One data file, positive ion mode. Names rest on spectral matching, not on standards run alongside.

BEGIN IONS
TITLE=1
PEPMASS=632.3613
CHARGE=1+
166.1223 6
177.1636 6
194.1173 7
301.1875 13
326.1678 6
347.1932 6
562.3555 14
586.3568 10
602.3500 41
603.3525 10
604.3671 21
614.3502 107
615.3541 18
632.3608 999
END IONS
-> Ion C30H51N5NaO8+, likely [M+Na]+ of C30H51N5O8; structure open. Likely class: Peptidomimetics. Estimated probability 0.98. RT 5.1 min.
Assigned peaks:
632.3608 C30H51N5NaO8+ precursor
614.3502 C30H49N5NaO7+ (loss of H2O)
604.3671 C29H51N5NaO7+ (loss of CO)
602.3500 C29H49N5NaO7+ (loss of CH2O)
586.3568 C29H49N5NaO6+ (loss of CH2O2)
562.3555 C27H49N5NaO6+ (loss of C3H2O2)
347.1932 C17H28N2NaO4+
326.1678 C13H25N3NaO5+
194.1173 C11H16NO2+
177.1636 C13H21+
166.1223 C10H16NO+

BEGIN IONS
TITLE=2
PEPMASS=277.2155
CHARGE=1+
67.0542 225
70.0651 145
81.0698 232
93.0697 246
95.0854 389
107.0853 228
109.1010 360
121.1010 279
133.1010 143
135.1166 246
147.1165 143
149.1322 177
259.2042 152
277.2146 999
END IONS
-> [M+H-H2O]+ of FA 18:3;O, C18H30O3; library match, given at the level the spectrum supports. Only the carbons, unsaturation and extra oxygens of the chain are known. (fatty acid). RT 4.8 min.
Assigned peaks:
277.2146 C18H29O2+ precursor
259.2042 C18H27O+ (loss of H2O)
149.1322 C11H17+
147.1165 C11H15+
135.1166 C10H15+
133.1010 C10H13+
109.1010 C8H13+
107.0853 C8H11+
95.0854 C7H11+
93.0697 C7H9+
81.0698 C6H9+

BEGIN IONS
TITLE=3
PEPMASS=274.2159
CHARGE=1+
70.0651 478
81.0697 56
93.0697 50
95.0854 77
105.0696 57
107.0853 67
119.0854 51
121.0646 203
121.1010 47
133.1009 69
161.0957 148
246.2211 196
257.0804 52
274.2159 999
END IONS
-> Composition C18H28NO+; not identified further. Estimated probability 0.92. RT 4.9 min.
Assigned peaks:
274.2159 C18H28NO+ precursor
246.2211 C17H28N+ (loss of CO)
161.0957 C11H13O+
133.1009 C10H13+
121.0646 C8H9O+
119.0854 C9H11+
107.0853 C8H11+
105.0696 C8H9+
95.0854 C7H11+
93.0697 C7H9+
81.0697 C6H9+
70.0651 C4H8N+

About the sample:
Organism: Alternaria
Acquired on: Q Exactive
Preparation in this study: 3 weeks solid Cheerios culture, ethyl acetate extraction, resuspended in 9:1 methanol-water with sulfadimethoxine; Vanquish C18 (Kinetex) reverse phase, Q Exactive Plus, positive ESI.
Method: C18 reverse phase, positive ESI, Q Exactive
Extract: ethyl acetate
Time: 3 weeks
Material: fungal culture extract
Dataset: Chemical and Genetic Fungal Diversity
